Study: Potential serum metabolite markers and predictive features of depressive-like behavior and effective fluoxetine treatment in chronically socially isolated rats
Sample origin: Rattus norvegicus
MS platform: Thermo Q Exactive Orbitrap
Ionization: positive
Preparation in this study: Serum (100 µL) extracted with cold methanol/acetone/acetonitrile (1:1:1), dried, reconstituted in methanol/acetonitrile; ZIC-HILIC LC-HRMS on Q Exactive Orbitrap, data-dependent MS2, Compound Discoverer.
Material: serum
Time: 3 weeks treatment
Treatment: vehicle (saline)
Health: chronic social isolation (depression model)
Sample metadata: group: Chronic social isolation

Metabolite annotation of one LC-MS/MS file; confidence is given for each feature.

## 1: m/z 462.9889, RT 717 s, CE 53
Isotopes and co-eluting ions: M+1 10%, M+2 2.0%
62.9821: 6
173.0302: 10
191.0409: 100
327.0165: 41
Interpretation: Unknown.

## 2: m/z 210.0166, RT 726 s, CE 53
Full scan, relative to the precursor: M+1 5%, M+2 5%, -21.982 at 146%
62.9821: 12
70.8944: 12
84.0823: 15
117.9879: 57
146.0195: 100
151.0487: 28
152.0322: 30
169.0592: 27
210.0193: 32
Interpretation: Unassigned.

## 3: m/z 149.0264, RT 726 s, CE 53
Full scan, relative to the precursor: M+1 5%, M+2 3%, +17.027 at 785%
56.0500: 10
57.0340: 36 C3H5O+ (loss of C2H4O2S)
61.0110: 19 C2H5S+ (loss of C3H4O3)
61.0436: 7
62.9903: 45 CH3OS+ (loss of C4H6O2)
65.0060: 54 CH5OS+ (loss of C4H4O2)
68.0259: 12
84.0446: 25
85.0483: 11
86.0490: 8
121.0323: 11 C4H9O2S+ (loss of CO)
132.0549: 18
149.0274: 100 C5H9O3S+ precursor
Interpretation: The ion is C5H9O3S+. Estimated probability 0.95.

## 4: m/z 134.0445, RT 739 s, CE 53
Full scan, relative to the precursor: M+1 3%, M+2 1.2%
74.0239: 100 C2H4NO2+ (loss of C2H4O2)
88.0396: 49 C3H6NO2+ (loss of CH2O2)
116.0346: 5 C4H6NO3+ (loss of H2O)
134.0461: 3 C4H8NO4+ precursor
Interpretation: C4H7NO4, seen as [M+H]+; assigned to Aspartic acid, NC(CC(=O)O)C(=O)O. Class: Carboxylic acids and derivatives. Estimated probability 0.97.
Possible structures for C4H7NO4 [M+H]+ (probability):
  Aspartic acid, NC(CC(=O)O)C(=O)O (97%)
  none of these (3%)

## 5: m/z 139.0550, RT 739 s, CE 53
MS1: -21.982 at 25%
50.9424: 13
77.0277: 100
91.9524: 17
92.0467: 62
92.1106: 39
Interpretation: Not annotated.

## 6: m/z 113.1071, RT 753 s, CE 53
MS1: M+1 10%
56.0501: 5 C3H6N+ (loss of C3H7N)
58.0492: 2
58.0655: 3 C3H8N+ (loss of C3H5N)
70.0652: 4 C4H8N+ (loss of C2H5N)
72.0810: 3 C4H10N+ (loss of C2H3N)
84.0811: 8 C5H10N+ (loss of CH3N)
113.1077: 100 C6H13N2+ precursor
Interpretation: The ion is C6H13N2+. Class: Diazinanes. Estimated probability 1.00.

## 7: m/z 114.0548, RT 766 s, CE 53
65.0839: 5
68.0498: 13 C4H6N+ (loss of CH2O2)
70.0655: 100 C4H8N+ (loss of CO2)
71.0687: 30
86.0717: 7
100.9743: 5
114.0552: 25 C5H8NO2+ precursor
Interpretation: Likely formula C5H7NO2 ([M+H]+, ion C5H8NO2+). Estimated probability 0.96.
Possible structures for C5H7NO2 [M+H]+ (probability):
  3,4-Dihydro-2H-pyrrole-5-carboxylic acid, O=C(O)C1=NCCC1 (24%)
  6-oxa-1-azabicyclo[3.2.0]heptan-7-one, O=C1OC2CCCN12 (5%)
  none of these (71%)

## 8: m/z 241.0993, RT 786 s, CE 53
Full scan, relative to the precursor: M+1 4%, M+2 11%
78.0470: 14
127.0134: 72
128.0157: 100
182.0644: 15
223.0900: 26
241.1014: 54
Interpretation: Unknown.

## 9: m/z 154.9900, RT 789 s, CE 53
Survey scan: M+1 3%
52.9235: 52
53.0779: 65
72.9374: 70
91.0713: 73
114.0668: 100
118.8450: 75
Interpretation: Unknown.

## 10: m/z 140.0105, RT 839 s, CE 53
69.9795: 6
92.0457: 7
98.9845: 100 H4O4P+ (loss of C2H3N)
Interpretation: The ion is C2H7NO4P+. Estimated probability 0.98.

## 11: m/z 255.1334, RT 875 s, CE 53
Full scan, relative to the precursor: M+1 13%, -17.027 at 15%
84.0812: 43 C5H10N+ (loss of C7H9NO4)
96.1151: 20
126.0554: 100 C6H8NO2+ (loss of C6H11NO2)
192.1020: 53 C11H14NO2+ (loss of CH5NO2)
210.1137: 79 C11H16NO3+ (loss of CH3NO)
255.1350: 81 C12H19N2O4+ precursor
Interpretation: The ion is C12H19N2O4+. Class: Carboxylic acids and derivatives. Estimated probability 0.98.

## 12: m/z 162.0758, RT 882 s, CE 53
58.0654: 32 C3H8N+ (loss of C3H4O4)
60.0448: 33 C2H6NO+ (loss of C4H6O3)
60.0812: 100 C3H10N+ (loss of C3H2O4)
72.0446: 31 C3H6NO+ (loss of C3H6O3)
85.0285: 55 C4H5O2+ (loss of C2H7NO2)
102.0918: 62
103.0394: 91 C4H7O3+ (loss of C2H5NO)
112.1382: 28
162.0762: 30 C6H12NO4+ precursor
Interpretation: The ion is C6H12NO4+. Estimated probability 1.00.
Possible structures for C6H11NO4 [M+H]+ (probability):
  3-aminoadipic acid, NC(CCC(=O)O)CC(=O)O (5%)
  Aminoadipate, NC(CCCC(=O)O)C(=O)O (4%)
  6-amino-4-hydroxy-6-oxohexanoic acid, NC(=O)CC(O)CCC(=O)O (4%)
  none of these (87%)

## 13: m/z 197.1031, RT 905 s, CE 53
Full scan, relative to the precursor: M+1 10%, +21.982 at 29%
56.0500: 19 C3H6N+ (loss of C5H7N3O2)
68.0498: 39 C4H6N+ (loss of C4H7N3O2)
72.9373: 24
83.0606: 38 C4H7N2+ (loss of C4H6N2O2)
84.1064: 8
93.0450: 29 C5H5N2+ (loss of C3H8N2O2)
95.0607: 100 C5H7N2+ (loss of C3H6N2O2)
96.9189: 8
110.0717: 99 C5H8N3+ (loss of C3H5NO2)
152.0827: 22 C7H10N3O+ (loss of CH3NO)
Interpretation: Likely formula C8H12N4O2 ([M+H]+, ion C8H13N4O2+). Class: Carboxylic acids and derivatives. Estimated probability 0.90.
Possible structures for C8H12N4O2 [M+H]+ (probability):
  2-acetamido-3-(1H-imidazol-5-yl)propanamide, CC(=O)NC(Cc1cnc[nH]1)C(N)=O (43%)
  N-acetyl-2-amino-3-(1H-imidazol-5-yl)propanamide, CC(=O)NC(=O)C(N)Cc1cnc[nH]1 (32%)
  none of these (25%)

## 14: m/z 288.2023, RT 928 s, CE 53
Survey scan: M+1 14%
60.0559: 21
69.0701: 21 C5H9+
70.0655: 100 C4H8N+
72.1020: 10
86.0968: 47 C5H12N+
175.1199: 17 C6H15N4O2+ (loss of C6H11NO)
254.8059: 14
288.2037: 61 C12H26N5O3+ precursor
Interpretation: Likely formula C12H25N5O3 ([M+H]+, ion C12H26N5O3+). Class: Carboxylic acids and derivatives. Estimated probability 0.98.

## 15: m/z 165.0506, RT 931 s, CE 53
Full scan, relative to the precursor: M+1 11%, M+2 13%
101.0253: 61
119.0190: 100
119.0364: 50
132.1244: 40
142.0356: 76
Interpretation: Not annotated.

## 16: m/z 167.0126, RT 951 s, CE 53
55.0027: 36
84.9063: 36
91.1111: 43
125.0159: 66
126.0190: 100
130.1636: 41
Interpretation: Not annotated.

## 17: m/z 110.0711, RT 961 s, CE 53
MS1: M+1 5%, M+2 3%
56.0500: 35 C3H6N+ (loss of C2H2N2)
81.0450: 12 C4H5N2+ (loss of CH3N)
81.8918: 3
82.0528: 10
83.0607: 68 C4H7N2+ (loss of HCN)
93.0450: 46 C5H5N2+ (loss of NH3)
110.0716: 100 C5H8N3+ precursor
Interpretation: The ion is C5H8N3+. Possibly formed in the source. Estimated probability 1.00.

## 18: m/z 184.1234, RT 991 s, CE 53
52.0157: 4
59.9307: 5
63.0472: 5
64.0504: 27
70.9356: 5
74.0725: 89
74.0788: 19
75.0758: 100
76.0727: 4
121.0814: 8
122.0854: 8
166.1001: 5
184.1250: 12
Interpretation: No confident match or formula.
